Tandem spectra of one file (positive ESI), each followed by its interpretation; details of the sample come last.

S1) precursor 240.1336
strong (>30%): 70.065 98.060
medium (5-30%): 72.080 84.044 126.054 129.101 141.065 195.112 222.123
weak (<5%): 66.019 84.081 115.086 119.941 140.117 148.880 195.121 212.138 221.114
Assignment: C11H18N3O3+; most likely C11H17N3O3 as [M+H]+. No structure assigned. Likely class: Carboxylic acids and derivatives. It comes off at 227 s. Collision energy 35.
Chance of each structure for C11H17N3O3 [M+H]+: NC(=O)C1CCCN1C(=O)C1CCCN1C=O: 0.36; O=CN1CCCC1C(=O)NC(=O)C1CCCN1 (in silico): 0.03; other: 0.61

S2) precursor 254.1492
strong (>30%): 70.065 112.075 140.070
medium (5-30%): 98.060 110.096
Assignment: Fragment formulas: 140.070 C7H10NO2+, 112.075 C6H10NO+, 110.096 C7H12N+, 98.060 C5H8NO+, 70.065 C4H8N+. C12H20N3O3+; most likely C12H19N3O3 as [M+H]+. No structure assigned. Likely class: Carboxylic acids and derivatives. It comes off at 230 s. Collision energy 35.
Chance of each structure for C12H19N3O3 [M+H]+: CC(=O)N1CCCC1C(=O)N1CCCC1C(N)=O: 0.35; other: 0.65

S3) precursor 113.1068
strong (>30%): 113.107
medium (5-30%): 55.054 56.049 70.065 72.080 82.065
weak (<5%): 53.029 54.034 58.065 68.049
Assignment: Ion formula C6H13N2+; adduct and structure open. It comes off at 232 s. Collision energy 35.

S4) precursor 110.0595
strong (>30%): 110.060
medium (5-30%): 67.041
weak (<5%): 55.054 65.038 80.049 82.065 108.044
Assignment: C6H8NO+; most likely C6H7NO as [M+H]+. No structure assigned. Likely class: Pyridines and derivatives. It comes off at 233 s. Collision energy 35.
Chance of each structure for C6H7NO [M+H]+: 3-Hydroxy-2-methylpyridine, Cc1ncccc1O: 0.14; 6-Methyl-3-hydroxypyridine, Cc1ccc(O)cn1: 0.04; other: 0.82

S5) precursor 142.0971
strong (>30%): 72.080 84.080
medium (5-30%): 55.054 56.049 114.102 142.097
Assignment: Assigned ions: 114.102 C5H12N3+, 84.080 C5H10N+, 72.080 C4H10N+, 56.049 C3H6N+, 55.054 C4H7+. Ion formula C6H12N3O+; adduct and structure open. It comes off at 233 s. Collision energy 35.

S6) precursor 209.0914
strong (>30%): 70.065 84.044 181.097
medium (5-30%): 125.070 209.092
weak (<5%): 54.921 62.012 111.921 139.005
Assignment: Ion formula C10H13N2O3+; adduct and structure open. Likely class: Carboxylic acids and derivatives. It comes off at 236 s. Collision energy 35.

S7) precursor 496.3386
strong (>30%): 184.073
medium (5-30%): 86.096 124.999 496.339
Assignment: Ion formula C24H51NO7P+; adduct and structure open. Likely class: Glycerophospholipids. It comes off at 238 s. Collision energy 35.

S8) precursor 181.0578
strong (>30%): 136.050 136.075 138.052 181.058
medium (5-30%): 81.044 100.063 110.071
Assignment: Ion formula C6H10N2NaO3+; adduct and structure open. This ion alone may not settle the call. It comes off at 238 s. Collision energy 35.

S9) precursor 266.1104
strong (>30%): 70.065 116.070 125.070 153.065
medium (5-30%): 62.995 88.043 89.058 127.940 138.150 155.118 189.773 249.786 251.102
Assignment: Ion formula C10H17N3NaO4+; adduct and structure open. Likely class: Carboxylic acids and derivatives. This ion alone may not settle the call. It comes off at 239 s. Collision energy 35.

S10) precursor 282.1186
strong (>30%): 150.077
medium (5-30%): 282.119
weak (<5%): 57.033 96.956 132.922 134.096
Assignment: Ion formula C11H16N5O4+; adduct and structure open. It comes off at 244 s. Collision energy 35.

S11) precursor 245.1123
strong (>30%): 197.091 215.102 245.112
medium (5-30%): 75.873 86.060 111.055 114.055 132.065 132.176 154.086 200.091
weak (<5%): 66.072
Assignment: Tentative composition C10H17N2O5+. It comes off at 244 s. Collision energy 35.

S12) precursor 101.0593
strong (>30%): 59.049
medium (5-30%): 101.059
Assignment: Ion formula C5H9O2+; adduct and structure open. Possibly formed in the source. It comes off at 248 s. Collision energy 35.

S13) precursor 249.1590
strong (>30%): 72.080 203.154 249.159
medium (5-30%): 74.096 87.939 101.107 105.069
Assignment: Ion formula C14H21N2O2+; adduct and structure open. It comes off at 251 s. Collision energy 35.

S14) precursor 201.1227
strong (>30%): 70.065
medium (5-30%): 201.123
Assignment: C9H17N2O3+; most likely C9H16N2O3 as [M+H]+. No structure assigned. It comes off at 251 s. Collision energy 35.

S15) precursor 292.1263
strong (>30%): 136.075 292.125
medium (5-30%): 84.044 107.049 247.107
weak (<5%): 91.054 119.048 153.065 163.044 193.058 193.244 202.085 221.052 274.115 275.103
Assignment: C12H19N3NaO4+; most likely C12H19N3O4 as [M+Na]+. No structure assigned. Likely class: Carboxylic acids and derivatives. This ion alone may not settle the call. It comes off at 252 s. Collision energy 35.

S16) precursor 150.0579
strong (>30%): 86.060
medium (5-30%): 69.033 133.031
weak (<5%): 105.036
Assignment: C5H12NO2S+; most likely C5H11NO2S as [M+H]+. No structure assigned. It comes off at 252 s. Collision energy 35.
Chance of each structure for C5H11NO2S [M+H]+: 4-methylsulfinylbutanamide, CS(=O)CCCC(N)=O: 0.11; other: 0.89

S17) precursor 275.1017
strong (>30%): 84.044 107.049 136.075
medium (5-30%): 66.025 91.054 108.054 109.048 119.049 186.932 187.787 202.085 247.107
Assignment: Tentative composition C14H15N2O4+. It comes off at 253 s. Collision energy 35.

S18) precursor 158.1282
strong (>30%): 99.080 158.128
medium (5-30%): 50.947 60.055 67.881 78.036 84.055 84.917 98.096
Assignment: Main product ions: 99.080 C6H11O+, 98.096 C6H12N+, 84.055 C3H6N3+. C7H16N3O+; most likely C7H15N3O as [M+H]+. No structure assigned. It comes off at 254 s. Collision energy 35.
Chance of each structure for C7H15N3O [M+H]+: 2-(5-oxohexyl)guanidine, CC(=O)CCCCN=C(N)N: 0.45; other: 0.55

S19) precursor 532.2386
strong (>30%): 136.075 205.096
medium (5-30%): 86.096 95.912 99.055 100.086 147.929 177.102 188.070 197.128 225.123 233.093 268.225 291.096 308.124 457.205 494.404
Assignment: C25H34N5O8+; most likely C25H33N5O8 as [M+H]+. No structure assigned. Likely class: Polypeptides. It comes off at 264 s. Collision energy 35.
Chance of each structure for C25H33N5O8 [M+H]+: C=C(NC(=O)C(CC(C)C)NC(=O)C1CCC(=O)N1)C(=O)NC(Cc1ccc(O)cc1)C(=O)NCC(=O)O (in silico): 0.09; C=C(NC(=O)C(NC(=O)C1CCC(=O)N1)C(C)CC)C(=O)NC(Cc1ccc(O)cc1)C(=O)NCC(=O)O (in silico): 0.08; other: 0.83

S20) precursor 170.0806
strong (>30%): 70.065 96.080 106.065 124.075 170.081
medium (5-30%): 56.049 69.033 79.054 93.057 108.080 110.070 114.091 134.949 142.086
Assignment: Ion formula C8H12NO3+; adduct and structure open. It comes off at 269 s. Collision energy 35.
Chance of each structure for C8H11NO3 [M+H]+: CC1OC(=O)C2CCCN2C1=O: 0.13; other: 0.87

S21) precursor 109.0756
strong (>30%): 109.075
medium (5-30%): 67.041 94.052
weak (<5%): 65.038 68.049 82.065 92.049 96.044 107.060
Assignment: Peaks explained: 92.049 C6H6N+, 65.038 C5H5+. C6H9N2+; most likely C6H8N2 as [M+H]+. No structure assigned. Likely class: Pyridines and derivatives. It comes off at 270 s. Collision energy 35.
Chance of each structure for C6H8N2 [M+H]+: 1-methylpyridin-4(1H)-imine, Cn1ccc(=N)cc1: 0.25; other: 0.75

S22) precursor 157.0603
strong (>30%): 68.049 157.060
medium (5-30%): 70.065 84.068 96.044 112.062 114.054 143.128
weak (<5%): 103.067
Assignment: C6H9N2O3+; most likely C6H8N2O3 as [M+H]+. No structure assigned. It comes off at 271 s. Collision energy 35.
Chance of each structure for C6H8N2O3 [M+H]+: 2-(2-amino-4-methyl-1,3-oxazol-5-yl)acetic acid, Cc1nc(N)oc1CC(=O)O: 0.48; CC1=NC(=O)NC(C(=O)O)C1 (in silico): 0.03; other: 0.49

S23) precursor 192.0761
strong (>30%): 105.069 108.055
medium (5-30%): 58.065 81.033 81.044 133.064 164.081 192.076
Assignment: Ion formula C9H10N3O2+; adduct and structure open. It comes off at 273 s. Collision energy 35.

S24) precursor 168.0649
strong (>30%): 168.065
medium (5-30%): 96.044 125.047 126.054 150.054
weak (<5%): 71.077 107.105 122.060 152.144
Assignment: C8H10NO3+; most likely C8H9NO3 as [M+H]+. No structure assigned. It comes off at 274 s. Collision energy 35.

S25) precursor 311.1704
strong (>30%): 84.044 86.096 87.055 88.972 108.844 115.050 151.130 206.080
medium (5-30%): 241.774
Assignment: Assigned ions: 206.080 C11H12NO3+, 87.055 C3H7N2O+, 86.096 C5H12N+, 84.044 C4H6NO+. Ion formula C14H23N4O4+; adduct and structure open. It comes off at 290 s. Collision energy 35.

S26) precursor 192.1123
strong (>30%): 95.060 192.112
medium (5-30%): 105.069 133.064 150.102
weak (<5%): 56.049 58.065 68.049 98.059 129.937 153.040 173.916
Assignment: Main product ions: 105.069 C8H9+, 95.060 C5H7N2+. C10H14N3O+; most likely C10H13N3O as [M+H]+. No structure assigned. It comes off at 292 s. Collision energy 35.
Chance of each structure for C10H13N3O [M+H]+: N-[2-(1H-imidazol-5-yl)ethyl]pent-4-ynamide, C#CCCC(=O)NCCc1cnc[nH]1: 0.34; 3-[2-(1H-imidazol-5-yl)ethylamino]cyclopent-2-en-1-one, O=C1C=C(NCCc2cnc[nH]2)CC1: 0.08; other: 0.58

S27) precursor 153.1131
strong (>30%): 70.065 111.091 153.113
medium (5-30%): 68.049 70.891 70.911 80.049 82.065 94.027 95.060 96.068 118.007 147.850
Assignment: Ion formula C7H13N4+; adduct and structure open. It comes off at 295 s. Collision energy 35.

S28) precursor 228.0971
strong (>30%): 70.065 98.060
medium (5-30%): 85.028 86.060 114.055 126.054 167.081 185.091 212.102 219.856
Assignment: Fragment formulas: 185.091 C8H13N2O3+, 167.081 C8H11N2O2+, 98.060 C5H8NO+, 70.065 C4H8N+. Ion formula C9H14N3O4+; adduct and structure open. It comes off at 297 s. Collision energy 35.

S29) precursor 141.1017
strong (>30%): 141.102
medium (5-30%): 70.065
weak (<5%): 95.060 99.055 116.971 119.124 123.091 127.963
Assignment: Fragments: 123.091 C7H11N2+, 99.055 C4H7N2O+, 95.060 C5H7N2+, 70.065 C4H8N+. Ion formula C7H13N2O+; adduct and structure open. It comes off at 302 s. Collision energy 35.
Chance of each structure for C7H12N2O [M+H]+: (5-ethyl-1,2-dihydropyrazin-2-yl)methanol, CCC1=CNC(CO)C=N1: 0.12; 1-methyl-3-propan-2-ylpyrazol-4-ol, CC(C)c1nn(C)cc1O: 0.05; other: 0.83

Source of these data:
Sample origin: Homo sapiens
Instrument: Obitrap ID-X Tribrid
This injection: clinical group: deceased body donor; material: tibial bone; time: 2-10 days (fresh, pre-placement); decomposition stage: Fresh; method: HILIC, positive ESI, metabolomics
Title: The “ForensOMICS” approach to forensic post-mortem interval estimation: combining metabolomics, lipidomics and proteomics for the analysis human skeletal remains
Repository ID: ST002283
